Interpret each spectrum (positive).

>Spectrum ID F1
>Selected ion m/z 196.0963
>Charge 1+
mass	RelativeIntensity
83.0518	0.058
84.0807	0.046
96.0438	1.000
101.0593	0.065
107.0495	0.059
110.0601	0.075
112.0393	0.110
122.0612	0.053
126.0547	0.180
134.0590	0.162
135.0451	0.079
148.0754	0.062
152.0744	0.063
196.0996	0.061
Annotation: Ion formula C10H14NO3+; adduct and structure open. Retention time: 0.4 min.
Peaks: 84.0807 C5H10N+ (loss of C5H4O3); 96.0438 C5H6NO+ (loss of C5H8O2); 101.0593 C5H9O2+ (loss of C5H5NO); 107.0495 C7H7O+ (loss of C3H7NO2); 110.0601 C6H8NO+ (loss of C4H6O2); 112.0393 C5H6NO2+ (loss of C5H8O); 126.0547 C6H8NO2+ (loss of C4H6O); 134.0590 C8H8NO+ (loss of C2H6O2); 148.0754 C9H10NO+ (loss of CH4O2)

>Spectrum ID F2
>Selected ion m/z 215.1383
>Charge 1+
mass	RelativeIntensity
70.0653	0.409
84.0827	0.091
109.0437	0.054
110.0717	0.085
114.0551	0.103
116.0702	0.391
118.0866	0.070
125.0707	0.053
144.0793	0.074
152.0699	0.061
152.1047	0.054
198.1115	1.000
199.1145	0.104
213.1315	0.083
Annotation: Ion C10H19N2O3+, likely [M+H]+ of C10H18N2O3; structure open. Retention time: 0.4 min.
Peaks: 70.0653 C4H8N+ (loss of C6H11NO3); 114.0551 C5H8NO2+ (loss of C5H11NO); 116.0702 C5H10NO2+ (loss of C5H9NO); 118.0866 C5H12NO2+ (loss of C5H7NO); 125.0707 C6H9N2O+ (loss of C4H10O2); 144.0793 C10H10N+ (loss of H9NO3); 152.0699 C8H10NO2+ (loss of C2H9NO); 198.1115 C10H16NO3+ (loss of NH3)

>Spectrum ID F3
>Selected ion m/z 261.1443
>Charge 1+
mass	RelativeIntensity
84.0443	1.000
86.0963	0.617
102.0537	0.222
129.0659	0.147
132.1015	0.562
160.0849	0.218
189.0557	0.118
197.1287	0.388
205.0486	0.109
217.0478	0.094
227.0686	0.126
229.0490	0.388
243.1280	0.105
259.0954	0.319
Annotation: Ion C11H21N2O5+, likely [M+H]+ of C11H20N2O5; structure open. Retention time: 0.7 min.
Structure candidates for C11H20N2O5 [M+H]+, most likely first: Glu-Leu, CC(C)CC(NC(=O)C(N)CCC(=O)O)C(=O)O 15%; glutamylisoleucine, CCC(C)C(NC(=O)C(N)CCC(=O)O)C(=O)O 5%; something else 80%
Peaks: 84.0443 C4H6NO+ (loss of C7H15NO4); 86.0963 C5H12N+ (loss of C6H9NO5); 102.0537 C4H8NO2+ (loss of C7H13NO3); 129.0659 C5H9N2O2+ (loss of C6H12O3); 132.1015 C6H14NO2+ (loss of C5H7NO3); 197.1287 C10H17N2O2+ (loss of CH2O2 + H2O)

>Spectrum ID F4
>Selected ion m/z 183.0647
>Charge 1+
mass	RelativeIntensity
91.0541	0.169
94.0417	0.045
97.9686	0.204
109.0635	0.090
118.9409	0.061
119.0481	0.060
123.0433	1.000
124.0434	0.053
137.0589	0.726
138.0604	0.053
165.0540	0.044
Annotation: Ion C9H11O4+, likely [M+H]+ of C9H10O4; structure open. Retention time: 1.2 min.
Structure candidates for C9H10O4 [M+H]+, most likely first: 3,5-Dihydroxyphenylpropionoic acid, O=C(O)CCc1cc(O)cc(O)c1 29%; O=C(O)CCC1=CC(=O)C(O)C=C1 (in silico) 3%; Hydroxyphenyllactic acid, O=C(O)C(O)Cc1ccc(O)cc1 3%; something else 65%
Peaks: 91.0541 C7H7+ (loss of C2H4O4); 109.0635 C7H9O+ (loss of C2H2O3); 119.0481 C8H7O+ (loss of CH2O2 + H2O); 123.0433 C7H7O2+ (loss of C2H4O2); 137.0589 C8H9O2+ (loss of CH2O2); 165.0540 C9H9O3+ (loss of H2O)

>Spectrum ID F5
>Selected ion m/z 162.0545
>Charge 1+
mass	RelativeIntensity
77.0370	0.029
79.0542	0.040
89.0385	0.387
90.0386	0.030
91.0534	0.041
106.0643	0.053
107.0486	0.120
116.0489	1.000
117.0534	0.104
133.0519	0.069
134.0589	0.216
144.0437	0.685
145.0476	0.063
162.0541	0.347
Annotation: Ion formula C9H8NO2+; adduct and structure open. Retention time: 1.6 min.
Peaks: 89.0385 C7H5+ (loss of C2H3NO2); 91.0534 C7H7+ (loss of C2HNO2); 106.0643 C7H8N+ (loss of C2O2); 107.0486 C7H7O+ (loss of C2HNO); 116.0489 C8H6N+ (loss of CH2O2); 134.0589 C8H8NO+ (loss of CO); 144.0437 C9H6NO+ (loss of H2O); 162.0541 C9H8NO2+ (precursor)

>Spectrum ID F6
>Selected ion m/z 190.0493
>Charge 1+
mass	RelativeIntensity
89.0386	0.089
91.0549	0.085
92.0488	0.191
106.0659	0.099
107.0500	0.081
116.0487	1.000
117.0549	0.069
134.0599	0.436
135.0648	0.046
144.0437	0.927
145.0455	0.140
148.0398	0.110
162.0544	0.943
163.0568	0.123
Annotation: Ion formula C10H8NO3+; adduct and structure open. Retention time: 1.6 min.
Peaks: 89.0386 C7H5+ (loss of C3H3NO3); 92.0488 C6H6N+ (loss of C4H2O3); 116.0487 C8H6N+ (loss of C2H2O3); 134.0599 C8H8NO+ (loss of C2O2); 144.0437 C9H6NO+ (loss of CH2O2); 162.0544 C9H8NO2+ (loss of CO)

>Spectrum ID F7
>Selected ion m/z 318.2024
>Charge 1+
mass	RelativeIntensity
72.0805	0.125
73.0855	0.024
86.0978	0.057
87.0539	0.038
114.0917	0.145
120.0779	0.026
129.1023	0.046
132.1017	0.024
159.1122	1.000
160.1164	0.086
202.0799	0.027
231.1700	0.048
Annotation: Ion C14H28N3O5+, likely [M+H]+ of C14H27N3O5; structure open. Retention time: 2.3 min.
Structure candidates for C14H27N3O5 [M+H]+, most likely first: Ser-Val-Leu, CC(C)CC(NC(=O)C(NC(=O)C(N)CO)C(C)C)C(=O)O 14%; Ser-Val-Ile, CCC(C)C(NC(=O)C(NC(=O)C(N)CO)C(C)C)C(=O)O 7%; something else 79%
Peaks: 72.0805 C4H10N+; 114.0917 C6H12NO+; 129.1023 C6H13N2O+ (loss of C8H15NO4); 159.1122 C7H15N2O2+ (loss of C7H13NO3); 231.1700 C11H23N2O3+ (loss of C3H5NO2)

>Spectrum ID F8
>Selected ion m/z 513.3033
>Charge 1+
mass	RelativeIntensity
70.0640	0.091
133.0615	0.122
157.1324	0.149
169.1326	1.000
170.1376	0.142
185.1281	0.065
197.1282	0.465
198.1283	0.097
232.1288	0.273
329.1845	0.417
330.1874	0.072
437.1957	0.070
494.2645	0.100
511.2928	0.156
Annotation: Ion C23H41N6O7+, likely [M+H]+ of C23H40N6O7; structure open. Retention time: 2.3 min.
Structure candidates for C23H40N6O7 [M+H]+, most likely first: CCC(C)C(NC(=O)C(C)N)C(=O)N1CCCC1C(=O)NC(C(=O)NC(CC(N)=O)C(=O)O)C(C)C (in silico) 8%; CC(C)CC(NC(=O)C(C)N)C(=O)N1CCCC1C(=O)NC(C(=O)NC(CC(N)=O)C(=O)O)C(C)C (in silico) 4%; something else 88%
Peaks: 70.0640 C4H8N+; 157.1324 C8H17N2O+; 169.1326 C9H17N2O+; 185.1281 C9H17N2O2+; 197.1282 C10H17N2O2+; 232.1288 C9H18N3O4+

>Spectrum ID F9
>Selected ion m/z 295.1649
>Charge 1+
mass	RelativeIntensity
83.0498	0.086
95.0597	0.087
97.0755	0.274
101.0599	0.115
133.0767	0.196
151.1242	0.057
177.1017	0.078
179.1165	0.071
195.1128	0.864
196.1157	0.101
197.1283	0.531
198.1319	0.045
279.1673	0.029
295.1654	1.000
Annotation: Ion formula C15H23N2O4+; adduct and structure open. Retention time: 2.3 min.
Peaks: 83.0498 C5H7O+; 95.0597 C5H7N2+; 97.0755 C5H9N2+ (loss of C10H14O4); 101.0599 C5H9O2+ (loss of C10H14N2O2); 177.1017 C10H13N2O+ (loss of C5H10O3); 179.1165 C10H15N2O+ (loss of C5H8O3); 195.1128 C10H15N2O2+ (loss of C5H8O2); 197.1283 C10H17N2O2+ (loss of C5H6O2); 295.1654 C15H23N2O4+ (precursor)

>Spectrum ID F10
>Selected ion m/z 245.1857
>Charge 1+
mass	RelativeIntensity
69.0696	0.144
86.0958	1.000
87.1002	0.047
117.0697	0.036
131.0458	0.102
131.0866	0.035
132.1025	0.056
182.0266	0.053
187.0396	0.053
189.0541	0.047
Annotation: Ion C12H25N2O3+, likely [M+H]+ of C12H24N2O3; structure open. Retention time: 2.3 min.
Peaks: 69.0696 C5H9+ (loss of C7H16N2O3); 86.0958 C5H12N+ (loss of C7H13NO3)

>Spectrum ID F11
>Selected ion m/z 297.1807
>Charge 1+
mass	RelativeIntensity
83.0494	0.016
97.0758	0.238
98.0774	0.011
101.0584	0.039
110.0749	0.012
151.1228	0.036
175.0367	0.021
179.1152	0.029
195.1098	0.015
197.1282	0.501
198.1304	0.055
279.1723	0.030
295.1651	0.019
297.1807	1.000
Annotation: Ion formula C15H25N2O4+; adduct and structure open. Retention time: 2.3 min.
Peaks: 97.0758 C5H9N2+; 101.0584 C5H9O2+ (loss of C10H16N2O2); 151.1228 C9H15N2+ (loss of C6H10O4); 197.1282 C10H17N2O2+ (loss of C5H8O2); 297.1807 C15H25N2O4+ (precursor)

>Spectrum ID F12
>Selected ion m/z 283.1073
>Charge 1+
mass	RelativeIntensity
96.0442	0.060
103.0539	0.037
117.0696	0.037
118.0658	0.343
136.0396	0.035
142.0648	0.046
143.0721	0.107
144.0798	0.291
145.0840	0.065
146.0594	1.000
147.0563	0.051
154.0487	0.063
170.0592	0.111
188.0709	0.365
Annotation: Ion formula C16H15N2O3+; adduct and structure open. Retention time: 2.4 min.
Structure candidates for C16H15N2O3 [M]+, most likely first: O=C(O)C(Cc1c[nH]c2ccccc12)[n+]1cccc(O)c1 (in silico) 23%; something else 77%
Peaks: 96.0442 C5H6NO+ (loss of C11H9NO2); 142.0648 C10H8N+ (loss of C6H7NO3); 143.0721 C10H9N+•; 144.0798 C10H10N+ (loss of C6H5NO3); 146.0594 C9H8NO+ (loss of C7H7NO2); 154.0487 C7H8NO3+ (loss of C9H7N); 170.0592 C11H8NO+ (loss of C5H7NO2); 188.0709 C11H10NO2+ (loss of C5H5NO)

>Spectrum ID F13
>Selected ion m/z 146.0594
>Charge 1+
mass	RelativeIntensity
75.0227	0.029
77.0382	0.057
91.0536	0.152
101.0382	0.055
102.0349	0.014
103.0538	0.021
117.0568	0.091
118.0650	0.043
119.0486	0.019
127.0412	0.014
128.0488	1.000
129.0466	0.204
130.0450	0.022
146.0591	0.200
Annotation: Ion formula C9H8NO+; adduct and structure open. Possibly formed in the source. Retention time: 2.5 min.
Peaks: 77.0382 C6H5+ (loss of C3H3NO); 91.0536 C7H7+ (loss of C2HNO); 101.0382 C8H5+ (loss of CH3NO); 118.0650 C8H8N+ (loss of CO); 128.0488 C9H6N+ (loss of H2O); 146.0591 C9H8NO+ (precursor)

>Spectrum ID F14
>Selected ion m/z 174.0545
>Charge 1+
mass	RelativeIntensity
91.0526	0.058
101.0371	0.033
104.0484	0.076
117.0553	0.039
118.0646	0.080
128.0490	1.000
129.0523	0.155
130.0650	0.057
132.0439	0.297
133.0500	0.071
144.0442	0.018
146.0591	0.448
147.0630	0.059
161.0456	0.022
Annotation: Level 3: related to the [M+H]+ ion of (2-oxo-2,3-dihydro-1H-indol-3-yl)acetic acid, O=C(O)CC1C(=O)Nc2ccccc21, with -H2O (-18.0106 Da). That gives C10H8NO2+. Likely change: water lost: an anhydro form, or an in-source dehydration ion of the same compound. The formula is firmer than the structure. Retention time: 2.5 min.
Peaks: 104.0484 C7H6N+ (loss of C3H2O2); 118.0646 C8H8N+ (loss of C2O2); 128.0490 C9H6N+ (loss of CH2O2); 132.0439 C8H6NO+ (loss of C2H2O); 146.0591 C9H8NO+ (loss of CO)

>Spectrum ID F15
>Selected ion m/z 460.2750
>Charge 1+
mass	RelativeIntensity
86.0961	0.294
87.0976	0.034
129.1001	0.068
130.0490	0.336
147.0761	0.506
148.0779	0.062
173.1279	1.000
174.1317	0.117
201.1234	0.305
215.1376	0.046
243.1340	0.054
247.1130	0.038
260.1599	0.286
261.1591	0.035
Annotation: Ion C20H38N5O7+, likely [M+H]+ of C20H37N5O7; structure open. Retention time: 2.7 min.
Peaks: 86.0961 C5H12N+; 130.0490 C5H8NO3+; 147.0761 C5H11N2O3+; 173.1279 C8H17N2O2+; 201.1234 C9H17N2O3+; 215.1376 C10H19N2O3+; 243.1340 C11H19N2O4+; 260.1599 C11H22N3O4+

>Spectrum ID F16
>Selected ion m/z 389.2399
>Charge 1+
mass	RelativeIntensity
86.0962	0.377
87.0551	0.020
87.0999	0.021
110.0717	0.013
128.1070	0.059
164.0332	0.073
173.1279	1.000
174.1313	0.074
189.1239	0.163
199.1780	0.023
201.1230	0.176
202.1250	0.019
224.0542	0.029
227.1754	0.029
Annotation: Ion C17H33N4O6+, likely [M+H]+ of C17H32N4O6; structure open. Retention time: 2.8 min.
Structure candidates for C17H32N4O6 [M+H]+, most likely first: CC(C)CC(NC(=O)C(N)CO)C(=O)NC(CC(C)C)C(=O)NCC(=O)O (in silico) 12%; CCC(C)C(NC(=O)C(N)CO)C(=O)NC(CC(C)C)C(=O)NCC(=O)O (in silico) 3%; something else 85%
Peaks: 86.0962 C5H12N+; 128.1070 C7H14NO+; 164.0332 C8H6NO3+; 173.1279 C8H17N2O2+; 201.1230 C9H17N2O3+ (loss of C8H16N2O3)

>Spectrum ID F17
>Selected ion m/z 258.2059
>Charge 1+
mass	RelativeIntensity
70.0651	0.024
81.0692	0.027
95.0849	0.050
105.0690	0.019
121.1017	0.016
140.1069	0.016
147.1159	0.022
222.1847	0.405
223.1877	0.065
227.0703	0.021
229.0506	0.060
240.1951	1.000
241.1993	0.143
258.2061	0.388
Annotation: Ion C14H28NO3+, likely [M+H]+ of C14H27NO3; structure open. Retention time: 2.9 min.
Structure candidates for C14H27NO3 [M+H]+, most likely first: CC1NC(CCCCCCCC(=O)O)CCC1O 21%; something else 79%
Peaks: 95.0849 C7H11+ (loss of C7H17NO3); 222.1847 C14H24NO+ (loss of 2 H2O); 240.1951 C14H26NO2+ (loss of H2O); 258.2061 C14H28NO3+ (precursor)

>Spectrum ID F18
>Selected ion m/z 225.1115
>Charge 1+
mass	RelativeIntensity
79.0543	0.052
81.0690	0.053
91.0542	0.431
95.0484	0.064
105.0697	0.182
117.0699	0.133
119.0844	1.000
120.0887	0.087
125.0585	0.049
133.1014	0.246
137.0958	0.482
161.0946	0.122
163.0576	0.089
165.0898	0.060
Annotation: Ion formula C12H17O4+; adduct and structure open. Retention time: 3.0 min.
Peaks: 79.0543 C6H7+ (loss of C6H10O4); 81.0690 C6H9+ (loss of C6H8O4); 91.0542 C7H7+ (loss of C5H10O4); 95.0484 C6H7O+ (loss of C6H10O3); 105.0697 C8H9+ (loss of C4H8O4); 117.0699 C9H9+ (loss of C3H8O4); 119.0844 C9H11+ (loss of C3H6O4); 125.0585 C7H9O2+ (loss of C5H8O2); 133.1014 C10H13+ (loss of C2H4O4); 137.0958 C9H13O+ (loss of C3H4O3); 161.0946 C11H13O+ (loss of CH2O2 + H2O); 165.0898 C10H13O2+ (loss of C2H4O2)

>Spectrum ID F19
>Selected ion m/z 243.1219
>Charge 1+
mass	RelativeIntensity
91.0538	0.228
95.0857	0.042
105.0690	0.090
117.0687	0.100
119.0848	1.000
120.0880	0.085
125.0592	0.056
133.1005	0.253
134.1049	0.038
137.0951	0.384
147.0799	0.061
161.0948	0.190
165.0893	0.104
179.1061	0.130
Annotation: Ion C12H19O5+, likely [M+H]+ of C12H18O5; structure open. Retention time: 3.0 min.
Peaks: 91.0538 C7H7+ (loss of C5H12O5); 95.0857 C7H11+ (loss of C5H8O5); 105.0690 C8H9+ (loss of C4H10O5); 117.0687 C9H9+ (loss of C3H10O5); 119.0848 C9H11+ (loss of C3H8O5); 125.0592 C7H9O2+ (loss of C5H10O3); 133.1005 C10H13+ (loss of C2H6O5); 137.0951 C9H13O+ (loss of C3H6O4); 147.0799 C10H11O+ (loss of C2H8O4); 161.0948 C11H13O+ (loss of CH6O4); 179.1061 C11H15O2+ (loss of CH2O2 + H2O)

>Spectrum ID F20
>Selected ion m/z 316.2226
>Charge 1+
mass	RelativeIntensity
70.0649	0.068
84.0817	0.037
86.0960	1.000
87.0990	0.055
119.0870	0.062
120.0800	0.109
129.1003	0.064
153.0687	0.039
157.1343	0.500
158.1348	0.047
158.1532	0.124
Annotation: Ion C15H30N3O4+, likely [M+H]+ of C15H29N3O4; structure open. Retention time: 3.0 min.
Structure candidates for C15H29N3O4 [M+H]+, most likely first: Ala-Ile-Ile, CCC(C)C(NC(=O)C(NC(=O)C(C)N)C(C)CC)C(=O)O 8%; Ala-Ile-Leu, CCC(C)C(NC(=O)C(C)N)C(=O)NC(CC(C)C)C(=O)O 6%; Ala-Leu-Ile, CCC(C)C(NC(=O)C(CC(C)C)NC(=O)C(C)N)C(=O)O 5%; Ala-Leu-Leu, CC(C)CC(NC(=O)C(CC(C)C)NC(=O)C(C)N)C(=O)O 3%; something else 78%
Peaks: 70.0649 C4H8N+; 86.0960 C5H12N+; 120.0800 C8H10N+ (loss of C7H20N2O4); 158.1532 C9H20NO+ (loss of C6H10N2O3)

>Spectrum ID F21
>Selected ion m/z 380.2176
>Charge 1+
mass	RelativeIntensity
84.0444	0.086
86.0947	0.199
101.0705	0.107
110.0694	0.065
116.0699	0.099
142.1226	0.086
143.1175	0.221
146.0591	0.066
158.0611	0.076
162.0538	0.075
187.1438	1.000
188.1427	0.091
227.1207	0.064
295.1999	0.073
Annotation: Ion C19H30N3O5+, likely [M+H]+ of C19H29N3O5; structure open. Likely class: Polypeptides. Retention time: 3.1 min.
Structure candidates for C19H29N3O5 [M+H]+, most likely first: Thr-Leu-Phe, CC(C)CC(NC(=O)C(N)C(C)O)C(=O)NC(Cc1ccccc1)C(=O)O 7%; Thr-Ile-Phe, CCC(C)C(NC(=O)C(N)C(C)O)C(=O)NC(Cc1ccccc1)C(=O)O 5%; something else 88%
Peaks: 84.0444 C4H6NO+; 101.0705 C4H9N2O+; 116.0699 C5H10NO2+; 142.1226 C8H16NO+; 143.1175 C7H15N2O+; 146.0591 C9H8NO+; 162.0538 C9H8NO2+; 187.1438 C9H19N2O2+ (loss of C10H11NO3); 188.1427 C13H18N+ (loss of C6H12N2O5); 295.1999 C16H27N2O3+ (loss of C3H3NO2)

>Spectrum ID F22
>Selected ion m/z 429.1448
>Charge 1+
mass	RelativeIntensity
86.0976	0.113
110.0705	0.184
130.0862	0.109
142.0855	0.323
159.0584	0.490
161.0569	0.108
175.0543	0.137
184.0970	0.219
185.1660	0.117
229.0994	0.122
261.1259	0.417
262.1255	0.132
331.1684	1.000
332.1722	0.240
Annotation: Ion C15H30N2O8PS+, likely [M+H]+ of C15H29N2O8PS; structure open. Retention time: 3.1 min.
Structure candidates for C15H29N2O8PS [M+H]+, most likely first: butanoyl-4'-phosphopantetheine, CCCC(=O)SCCNC(=O)CCNC(=O)C(O)C(C)(C)COP(=O)(O)O 47%; something else 53%
Peaks: 130.0862 C6H12NO2+; 142.0855 C7H12NO2+; 159.0584 C6H11N2OS+; 184.0970 C9H14NO3+; 229.0994 C10H17N2O2S+; 261.1259 C11H21N2O3S+ (loss of C4H9O5P); 331.1684 C15H27N2O4S+ (loss of H3PO4)

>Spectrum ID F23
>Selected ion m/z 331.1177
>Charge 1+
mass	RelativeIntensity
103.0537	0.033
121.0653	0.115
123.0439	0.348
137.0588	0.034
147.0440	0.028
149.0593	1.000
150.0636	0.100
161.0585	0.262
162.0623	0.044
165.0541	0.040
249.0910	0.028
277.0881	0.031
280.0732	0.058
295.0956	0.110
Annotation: Ion C18H19O6+, likely [M+H]+ of C18H18O6; structure open. Retention time: 3.2 min.
Structure candidates for C18H18O6 [M+H]+, most likely first: 3,4-bis[(3,4-dihydroxyphenyl)methyl]oxolan-2-one, O=C1OCC(Cc2ccc(O)c(O)c2)C1Cc1ccc(O)c(O)c1 13%; O=C1OCC(Cc2cc(O)cc(O)c2)C1Cc1cc(O)cc(O)c1 (in silico) 6%; something else 81%
Peaks: 121.0653 C8H9O+; 123.0439 C7H7O2+; 149.0593 C9H9O2+ (loss of C9H10O4); 161.0585 C10H9O2+ (loss of C8H10O4); 165.0541 C9H9O3+ (loss of C9H10O3); 295.0956 C18H15O4+ (loss of 2 H2O)

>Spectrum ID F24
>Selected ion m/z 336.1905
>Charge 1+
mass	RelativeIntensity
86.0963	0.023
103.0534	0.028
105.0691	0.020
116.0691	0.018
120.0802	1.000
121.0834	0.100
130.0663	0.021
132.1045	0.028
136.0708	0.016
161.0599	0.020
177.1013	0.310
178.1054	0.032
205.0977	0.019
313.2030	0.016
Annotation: Ion C17H26N3O4+, likely [M+H]+ of C17H25N3O4; structure open. Retention time: 3.2 min.
Structure candidates for C17H25N3O4 [M+H]+, most likely first: Gly-Phe-Leu, CC(C)CC(NC(=O)C(Cc1ccccc1)NC(=O)CN)C(=O)O 20%; Gly-Phe-Ile, CCC(C)C(NC(=O)C(Cc1ccccc1)NC(=O)CN)C(=O)O 6%; Phe-Gly-Leu, CC(C)CC(NC(=O)CNC(=O)C(N)Cc1ccccc1)C(=O)O 3%; something else 71%
Peaks: 120.0802 C8H10N+; 177.1013 C10H13N2O+ (loss of C7H13NO3)

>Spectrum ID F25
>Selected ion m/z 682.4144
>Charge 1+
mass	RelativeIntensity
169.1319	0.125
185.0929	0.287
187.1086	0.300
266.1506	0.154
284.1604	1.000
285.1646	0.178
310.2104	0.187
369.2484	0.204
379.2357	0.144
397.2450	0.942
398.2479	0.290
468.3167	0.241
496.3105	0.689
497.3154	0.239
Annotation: Ion C32H56N7O9+, likely [M+H]+ of C32H55N7O9; structure open. Likely class: Polypeptides. Retention time: 3.3 min.
Peaks: 310.2104 C16H28N3O3+; 379.2357 C21H33NO5+•; 496.3105 C24H42N5O6+ (loss of C8H14N2O3)

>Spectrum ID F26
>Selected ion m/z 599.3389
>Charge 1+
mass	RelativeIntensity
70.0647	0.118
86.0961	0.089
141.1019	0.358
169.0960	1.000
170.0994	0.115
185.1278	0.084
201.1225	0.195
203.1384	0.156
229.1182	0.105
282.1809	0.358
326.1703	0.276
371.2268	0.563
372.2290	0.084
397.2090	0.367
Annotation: Ion C27H47N6O9+, likely [M+H]+ of C27H46N6O9; structure open. Likely class: Polypeptides. Retention time: 3.3 min.
Peaks: 70.0647 C4H8N+; 86.0961 C5H12N+; 141.1019 C7H13N2O+; 169.0960 C8H13N2O2+; 185.1278 C9H17N2O2+; 201.1225 C9H17N2O3+; 203.1384 C9H19N2O3+; 282.1809 C14H24N3O3+; 326.1703 C15H24N3O5+; 397.2090 C20H31NO7+•

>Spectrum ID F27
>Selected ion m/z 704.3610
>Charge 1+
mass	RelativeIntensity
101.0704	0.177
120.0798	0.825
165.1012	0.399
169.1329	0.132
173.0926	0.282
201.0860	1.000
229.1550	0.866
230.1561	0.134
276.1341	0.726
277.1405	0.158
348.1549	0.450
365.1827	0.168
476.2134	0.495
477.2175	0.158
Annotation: Ion C33H50N7O10+, likely [M+H]+ of C33H49N7O10; structure open. Likely class: Polypeptides. Retention time: 3.4 min.
Peaks: 101.0704 C4H9N2O+; 120.0798 C8H10N+; 165.1012 C9H13N2O+; 169.1329 C9H17N2O+; 201.0860 C8H13N2O4+; 229.1550 C11H21N2O3+; 276.1341 C14H18N3O3+; 277.1405 C12H17N6O2+

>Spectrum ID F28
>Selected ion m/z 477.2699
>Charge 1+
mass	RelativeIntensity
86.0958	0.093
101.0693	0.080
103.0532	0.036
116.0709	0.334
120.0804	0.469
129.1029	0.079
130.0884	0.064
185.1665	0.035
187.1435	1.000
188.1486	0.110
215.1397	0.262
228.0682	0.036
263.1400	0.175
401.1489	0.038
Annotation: Ion C24H37N4O6+, likely [M+H]+ of C24H36N4O6; structure open. Retention time: 3.4 min.
Structure candidates for C24H36N4O6 [M+H]+, most likely first: CCC(C)C(NC(=O)C(N)C(C)O)C(=O)NC(Cc1ccccc1)C(=O)N1CCCC1C(=O)O (in silico) 19%; CC(C)CC(NC(=O)C(N)C(C)O)C(=O)NC(Cc1ccccc1)C(=O)N1CCCC1C(=O)O (in silico) 3%; something else 78%
Peaks: 86.0958 C5H12N+; 116.0709 C5H10NO2+; 120.0804 C8H10N+; 187.1435 C9H19N2O2+

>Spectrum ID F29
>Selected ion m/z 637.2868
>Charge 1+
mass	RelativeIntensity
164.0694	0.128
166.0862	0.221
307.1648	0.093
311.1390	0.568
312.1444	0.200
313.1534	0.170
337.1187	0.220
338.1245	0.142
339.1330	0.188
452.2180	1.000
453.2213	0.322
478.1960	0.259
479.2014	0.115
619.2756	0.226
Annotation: Ion C33H41N4O9+, likely [M+H]+ of C33H40N4O9; structure open. Retention time: 3.4 min.
Structure candidates for C33H40N4O9 [M+H]+, most likely first: CC1=C(CCC(=O)O)C(=Cc2[nH]c(CC3NC(=O)C(C(O)CO)=C3C)c(C)c2CCC(=O)O)N=C1C=C1NC(=O)C(C)=C1CCO (in silico) 6%; Cc1c(C=O)[nH]c(Cc2[nH]c3c(c2C)C(=O)C(C(=O)O)C3c2[nH]c(CC3NC(=O)C(CO)C3C)c(C)c2CCC(=O)O)c1CCO (in silico) 4%; something else 90%
Peaks: 164.0694 C9H10NO2+; 166.0862 C9H12NO2+; 307.1648 C16H23N2O4+; 311.1390 C18H19N2O3+; 313.1534 C18H21N2O3+; 337.1187 C19H17N2O4+; 338.1245 C19H18N2O4+•; 339.1330 C19H19N2O4+; 478.1960 C26H28N3O6+ (loss of C7H13NO3); 619.2756 C33H39N4O8+ (loss of H2O)

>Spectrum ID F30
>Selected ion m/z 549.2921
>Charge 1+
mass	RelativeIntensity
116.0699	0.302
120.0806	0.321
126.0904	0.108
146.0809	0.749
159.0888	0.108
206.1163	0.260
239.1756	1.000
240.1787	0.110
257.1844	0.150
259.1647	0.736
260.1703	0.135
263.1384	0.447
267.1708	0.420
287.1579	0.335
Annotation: Ion C27H41N4O8+, likely [M+H]+ of C27H40N4O8; structure open. Retention time: 3.5 min.
Peaks: 116.0699 C5H10NO2+; 120.0806 C8H10N+; 126.0904 C7H12NO+; 146.0809 C6H12NO3+; 206.1163 C12H16NO2+; 239.1756 C13H23N2O2+; 257.1844 C13H25N2O3+; 259.1647 C12H23N2O4+; 263.1384 C14H19N2O3+; 267.1708 C17H21N3+•; 287.1579 C13H23N2O5+

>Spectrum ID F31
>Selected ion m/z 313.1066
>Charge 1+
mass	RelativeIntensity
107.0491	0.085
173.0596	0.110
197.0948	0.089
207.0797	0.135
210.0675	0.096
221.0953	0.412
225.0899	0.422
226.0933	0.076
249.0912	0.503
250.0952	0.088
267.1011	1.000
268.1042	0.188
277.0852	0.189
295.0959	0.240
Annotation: Ion formula C18H17O5+; adduct and structure open. Retention time: 3.6 min.
Peaks: 107.0491 C7H7O+; 173.0596 C11H9O2+ (loss of C7H8O3); 197.0948 C14H13O+ (loss of C4H4O4); 207.0797 C15H11O+ (loss of C3H6O4); 221.0953 C16H13O+ (loss of C2H4O4); 225.0899 C15H13O2+ (loss of C3H4O3); 249.0912 C17H13O2+ (loss of CH2O2 + H2O); 267.1011 C17H15O3+ (loss of CH2O2); 277.0852 C18H13O3+ (loss of 2 H2O); 295.0959 C18H15O4+ (loss of H2O)

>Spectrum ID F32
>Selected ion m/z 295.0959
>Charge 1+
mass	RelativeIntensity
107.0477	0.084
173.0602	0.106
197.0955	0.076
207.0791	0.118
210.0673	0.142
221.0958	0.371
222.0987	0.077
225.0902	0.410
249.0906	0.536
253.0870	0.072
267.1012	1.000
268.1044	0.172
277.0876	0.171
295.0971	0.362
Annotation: Ion formula C18H15O4+; adduct and structure open. Co-elutes with F31, which gives this ion as a fragment: possibly formed in the source. Retention time: 3.6 min.
Peaks: 107.0477 C7H7O+ (loss of C11H8O3); 197.0955 C14H13O+ (loss of C4H2O3); 207.0791 C15H11O+ (loss of C3H4O3); 210.0673 C14H10O2+•; 221.0958 C16H13O+ (loss of C2H2O3); 225.0902 C15H13O2+ (loss of C3H2O2); 249.0906 C17H13O2+ (loss of CH2O2); 267.1012 C17H15O3+ (loss of CO); 295.0971 C18H15O4+ (precursor)

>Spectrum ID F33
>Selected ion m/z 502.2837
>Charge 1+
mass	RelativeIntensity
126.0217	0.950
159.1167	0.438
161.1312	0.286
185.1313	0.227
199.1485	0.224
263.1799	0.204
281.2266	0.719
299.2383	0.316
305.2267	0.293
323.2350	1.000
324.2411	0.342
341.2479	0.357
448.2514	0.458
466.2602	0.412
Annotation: Ion C25H44NO7S+, likely [M+H]+ of C25H43NO7S; structure open. Retention time: 3.7 min.
Structure candidates for C25H43NO7S [M+H]+, most likely first: CC(CC(=O)NCCS(=O)(=O)O)C1CCC2C3C(O)C(O)C4CC(O)CCC4(C)C3CCC12C (in silico) 21%; CC12CCC(O)CC1CC(O)C1C2CC(O)C2(C)C(CCCC(=O)NCCS(=O)(=O)O)CCC12 5%; CC(CC(=O)NCCS(=O)(=O)O)C1CCC2C3C(O)CC4CC(O)CCC4(C)C3CC(O)C12C 3%; something else 71%
Peaks: 126.0217 C2H8NO3S+; 159.1167 C12H15+; 161.1312 C12H17+; 185.1313 C14H17+; 299.2383 C18H35OS+; 305.2267 C23H29+ (loss of C2H15NO7S); 323.2350 C23H31O+ (loss of C2H13NO6S); 448.2514 C25H38NO4S+ (loss of 3 H2O); 466.2602 C25H40NO5S+ (loss of 2 H2O)

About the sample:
Sample origin: Mus musculus
Instrument: maXis
Sample metadata: health: healthy; extract: 50% methanol; material: feces; time: day 10; method: C18 reverse phase, positive ESI, Bruker maXis Impact; sex: female; treatment: Salmonella infection
Project: SEED - Mouse Fecal Samples
Accession: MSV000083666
